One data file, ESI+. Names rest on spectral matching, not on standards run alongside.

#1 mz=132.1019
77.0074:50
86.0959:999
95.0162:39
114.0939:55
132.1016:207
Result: Likely formula C6H13NO2 ([M+H]+, ion C6H14NO2+). Estimated probability 0.92. Retention time: 0.7 min.
Candidates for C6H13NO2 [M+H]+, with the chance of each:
  Isoleucine, CCC(C)C(N)C(=O)O (0.18)
  Leucine, CC(C)CC(N)C(=O)O (0.05)
  none of these (0.77)
Assigned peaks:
  m/z 132.1016 C6H14NO2+ precursor
  m/z 86.0959 C5H12N+ (loss of CH2O2)

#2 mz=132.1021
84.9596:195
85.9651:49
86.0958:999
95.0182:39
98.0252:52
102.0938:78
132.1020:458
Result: Likely formula C6H13NO2 ([M+H]+, ion C6H14NO2+). Estimated probability 0.97. Retention time: 2.3 min.
Candidates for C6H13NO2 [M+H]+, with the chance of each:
  Isoleucine, CCC(C)C(N)C(=O)O (0.15)
  Leucine, CC(C)CC(N)C(=O)O (0.05)
  none of these (0.80)
Assigned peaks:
  m/z 132.1020 C6H14NO2+ precursor
  m/z 86.0958 C5H12N+ (loss of CH2O2)

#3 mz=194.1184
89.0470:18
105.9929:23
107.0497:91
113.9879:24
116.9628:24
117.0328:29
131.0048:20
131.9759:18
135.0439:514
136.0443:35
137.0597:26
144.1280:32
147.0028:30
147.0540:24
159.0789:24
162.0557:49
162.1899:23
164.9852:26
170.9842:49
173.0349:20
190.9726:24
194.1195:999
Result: Composition C11H16NO2+; not identified further. Estimated probability 0.99. Retention time: 2.5 min.
Assigned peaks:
  m/z 194.1195 C11H16NO2+ precursor
  m/z 137.0597 C8H9O2+ (loss of C3H7N)
  m/z 135.0439 C8H7O2+ (loss of C3H9N)
  m/z 107.0497 C7H7O+ (loss of C4H9NO)

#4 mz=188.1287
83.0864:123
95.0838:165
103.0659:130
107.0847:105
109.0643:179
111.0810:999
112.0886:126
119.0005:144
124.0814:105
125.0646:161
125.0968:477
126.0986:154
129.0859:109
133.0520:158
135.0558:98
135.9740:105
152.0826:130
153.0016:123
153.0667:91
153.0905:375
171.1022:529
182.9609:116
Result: Composition C9H18NO3+; not identified further. Estimated probability 1.00. Retention time: 2.8 min.
Assigned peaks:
  m/z 171.1022 C9H15O3+ (loss of NH3)
  m/z 153.0905 C9H13O2+ (loss of H2O + NH3)
  m/z 125.0968 C8H13O+ (loss of CH5NO2)
  m/z 111.0810 C7H11O+ (loss of C2H7NO2)
  m/z 109.0643 C7H9O+ (loss of C2H9NO2)
  m/z 83.0864 C6H11+

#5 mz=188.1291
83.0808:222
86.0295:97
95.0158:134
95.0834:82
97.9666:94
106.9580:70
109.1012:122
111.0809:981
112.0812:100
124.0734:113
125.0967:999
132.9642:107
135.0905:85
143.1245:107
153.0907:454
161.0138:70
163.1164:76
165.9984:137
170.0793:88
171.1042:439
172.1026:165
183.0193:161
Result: Composition C9H18NO3+; not identified further. Estimated probability 0.99. Retention time: 2.9 min.
Assigned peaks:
  m/z 153.0907 C9H13O2+ (loss of H2O + NH3)
  m/z 125.0967 C8H13O+ (loss of CH5NO2)
  m/z 111.0809 C7H11O+ (loss of C2H7NO2)
  m/z 109.1012 C8H13+ (loss of CH5NO3)

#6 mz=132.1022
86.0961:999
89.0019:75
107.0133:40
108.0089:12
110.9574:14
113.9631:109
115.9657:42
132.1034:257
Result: Likely formula C6H13NO2 ([M+H]+, ion C6H14NO2+). Class: Carboxylic acids and derivatives. Estimated probability 0.98. Retention time: 5.2 min.
Candidates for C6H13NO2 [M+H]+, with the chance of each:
  Leucine, CC(C)CC(N)C(=O)O (0.32)
  Isoleucine, CCC(C)C(N)C(=O)O (0.06)
  none of these (0.62)
Assigned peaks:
  m/z 132.1034 C6H14NO2+ precursor
  m/z 86.0961 C5H12N+ (loss of CH2O2)

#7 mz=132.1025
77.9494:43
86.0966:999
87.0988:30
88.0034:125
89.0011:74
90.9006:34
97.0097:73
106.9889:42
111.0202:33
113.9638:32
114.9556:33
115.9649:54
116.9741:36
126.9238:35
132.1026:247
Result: Likely formula C6H13NO2 ([M+H]+, ion C6H14NO2+). Estimated probability 0.97. Retention time: 6.1 min.
Candidates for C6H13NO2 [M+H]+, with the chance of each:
  Leucine, CC(C)CC(N)C(=O)O (0.13)
  Isoleucine, CCC(C)C(N)C(=O)O (0.06)
  Norleucine, CCCCC(N)C(=O)O (0.04)
  none of these (0.77)
Assigned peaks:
  m/z 132.1026 C6H14NO2+ precursor
  m/z 86.0966 C5H12N+ (loss of CH2O2)

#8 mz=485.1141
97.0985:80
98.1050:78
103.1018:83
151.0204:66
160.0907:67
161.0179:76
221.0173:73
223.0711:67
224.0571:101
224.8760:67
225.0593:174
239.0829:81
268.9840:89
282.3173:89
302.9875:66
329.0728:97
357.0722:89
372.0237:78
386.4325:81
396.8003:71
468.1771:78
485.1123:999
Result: Composition C23H21F3N2NaO3S+; not identified further. Another ion of the same compound would help confirm this. Estimated probability 0.93. Retention time: 6.5 min.
Assigned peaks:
  m/z 485.1123 C23H21F3N2NaO3S+ precursor
  m/z 225.0593 C11H13O3S+
  m/z 160.0907 C6H13F2NNa+

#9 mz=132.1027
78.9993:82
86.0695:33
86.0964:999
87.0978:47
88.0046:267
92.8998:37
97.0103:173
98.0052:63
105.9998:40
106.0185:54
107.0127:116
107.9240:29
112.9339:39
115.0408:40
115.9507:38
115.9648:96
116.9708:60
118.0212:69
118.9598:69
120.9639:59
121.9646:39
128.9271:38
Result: Likely formula C6H13NO2 ([M+H]+, ion C6H14NO2+). Estimated probability 0.93. Retention time: 8.3 min.
Candidates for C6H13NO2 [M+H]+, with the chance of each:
  Leucine, CC(C)CC(N)C(=O)O (0.28)
  Isoleucine, CCC(C)C(N)C(=O)O (0.12)
  none of these (0.60)
Assigned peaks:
  m/z 86.0964 C5H12N+ (loss of CH2O2)

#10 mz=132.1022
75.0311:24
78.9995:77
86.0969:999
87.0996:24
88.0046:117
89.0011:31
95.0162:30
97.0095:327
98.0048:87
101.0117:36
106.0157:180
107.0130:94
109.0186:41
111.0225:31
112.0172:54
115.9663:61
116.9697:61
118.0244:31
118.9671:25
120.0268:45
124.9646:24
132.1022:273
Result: Likely formula C6H13NO2 ([M+H]+, ion C6H14NO2+). Estimated probability 0.97. Retention time: 8.3 min.
Candidates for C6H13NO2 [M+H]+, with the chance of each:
  Leucine, CC(C)CC(N)C(=O)O (0.29)
  Isoleucine, CCC(C)C(N)C(=O)O (0.12)
  none of these (0.59)
Assigned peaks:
  m/z 132.1022 C6H14NO2+ precursor
  m/z 86.0969 C5H12N+ (loss of CH2O2)

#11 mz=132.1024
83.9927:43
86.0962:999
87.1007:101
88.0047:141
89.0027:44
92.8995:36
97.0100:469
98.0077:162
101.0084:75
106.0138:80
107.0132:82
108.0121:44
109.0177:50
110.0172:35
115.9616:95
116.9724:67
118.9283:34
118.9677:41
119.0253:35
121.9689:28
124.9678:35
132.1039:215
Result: Likely formula C6H13NO2 ([M+H]+, ion C6H14NO2+). Estimated probability 0.95. Retention time: 8.3 min.
Candidates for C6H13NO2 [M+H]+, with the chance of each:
  Leucine, CC(C)CC(N)C(=O)O (0.28)
  Isoleucine, CCC(C)C(N)C(=O)O (0.12)
  none of these (0.60)
Assigned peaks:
  m/z 86.0962 C5H12N+ (loss of CH2O2)

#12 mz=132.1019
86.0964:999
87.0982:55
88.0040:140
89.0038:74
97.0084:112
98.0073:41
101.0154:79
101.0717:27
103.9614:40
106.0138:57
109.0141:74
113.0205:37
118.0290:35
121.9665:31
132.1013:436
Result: Likely formula C6H13NO2 ([M+H]+, ion C6H14NO2+). Class: Carboxylic acids and derivatives. Estimated probability 0.96. Retention time: 8.8 min.
Candidates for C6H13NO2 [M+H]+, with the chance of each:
  Leucine, CC(C)CC(N)C(=O)O (0.13)
  Isoleucine, CCC(C)C(N)C(=O)O (0.06)
  Norleucine, CCCCC(N)C(=O)O (0.04)
  none of these (0.77)
Assigned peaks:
  m/z 132.1013 C6H14NO2+ precursor
  m/z 86.0964 C5H12N+ (loss of CH2O2)

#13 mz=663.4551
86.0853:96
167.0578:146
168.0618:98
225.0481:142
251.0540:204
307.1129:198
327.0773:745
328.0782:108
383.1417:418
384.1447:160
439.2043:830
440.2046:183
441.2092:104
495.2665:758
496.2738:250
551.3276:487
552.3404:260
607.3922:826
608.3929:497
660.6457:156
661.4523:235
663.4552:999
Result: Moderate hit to Tris(2,4-di-tert-butylphenyl)phosphate, CC(C)(C)c1ccc(OP(=O)(Oc2ccc(C(C)(C)C)cc2C(C)(C)C)Oc2ccc(C(C)(C)C)cc2C(C)(C)C)c(C(C)(C)C)c1; C42H63O4P as [M+H]+. The formula is firmer than the structure. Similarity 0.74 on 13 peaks. Retention time: 9.1 min.
Assigned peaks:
  m/z 607.3922 C38H56O4P+ (loss of C4H8)
  m/z 551.3276 C34H48O4P+
  m/z 496.2738 C30H41O4P+•
  m/z 495.2665 C30H40O4P+
  m/z 439.2043 C26H32O4P+
  m/z 383.1417 C22H24O4P+
  m/z 327.0773 C18H16O4P+

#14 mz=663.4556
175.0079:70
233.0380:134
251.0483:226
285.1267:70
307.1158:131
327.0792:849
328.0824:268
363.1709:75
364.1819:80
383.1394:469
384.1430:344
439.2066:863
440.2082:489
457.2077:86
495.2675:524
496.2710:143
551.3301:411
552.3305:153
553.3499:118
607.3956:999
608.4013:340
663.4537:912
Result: Level 3: C42H63O4P | [M+H]+ | Tris(2,4-di-tert-butylphenyl)phosphate or isomer | CC(C)(C)c1ccc(OP(=O)(Oc2ccc(C(C)(C)C)cc2C(C)(C)C)Oc2ccc(C(C)(C)C)cc2C(C)(C)C)c(C(C)(C)C)c1. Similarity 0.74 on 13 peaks. Retention time: 9.1 min.
Assigned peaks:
  m/z 663.4537 C42H64O4P+ precursor
  m/z 607.3956 C38H56O4P+ (loss of C4H8)
  m/z 551.3301 C34H48O4P+
  m/z 495.2675 C30H40O4P+
  m/z 439.2066 C26H32O4P+
  m/z 327.0792 C18H16O4P+

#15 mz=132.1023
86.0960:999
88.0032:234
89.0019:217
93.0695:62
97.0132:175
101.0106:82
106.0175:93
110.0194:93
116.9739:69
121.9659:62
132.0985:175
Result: Likely formula C6H13NO2 ([M+H]+, ion C6H14NO2+). Class: Carboxylic acids and derivatives. Estimated probability 0.96. Retention time: 9.7 min.
Candidates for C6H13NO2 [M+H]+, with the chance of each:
  Leucine, CC(C)CC(N)C(=O)O (0.13)
  Isoleucine, CCC(C)C(N)C(=O)O (0.06)
  Norleucine, CCCCC(N)C(=O)O (0.04)
  none of these (0.77)
Assigned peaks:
  m/z 86.0960 C5H12N+ (loss of CH2O2)

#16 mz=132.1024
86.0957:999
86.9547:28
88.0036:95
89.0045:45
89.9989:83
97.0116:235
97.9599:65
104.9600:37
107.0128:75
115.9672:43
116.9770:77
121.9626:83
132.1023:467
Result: Likely formula C6H13NO2 ([M+H]+, ion C6H14NO2+). Estimated probability 0.96. Retention time: 9.9 min.
Candidates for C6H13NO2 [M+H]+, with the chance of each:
  Leucine, CC(C)CC(N)C(=O)O (0.13)
  Isoleucine, CCC(C)C(N)C(=O)O (0.06)
  Norleucine, CCCCC(N)C(=O)O (0.04)
  none of these (0.77)
Assigned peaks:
  m/z 132.1023 C6H14NO2+ precursor
  m/z 86.0957 C5H12N+ (loss of CH2O2)

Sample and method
MS platform: maXis
Run type: blank
Data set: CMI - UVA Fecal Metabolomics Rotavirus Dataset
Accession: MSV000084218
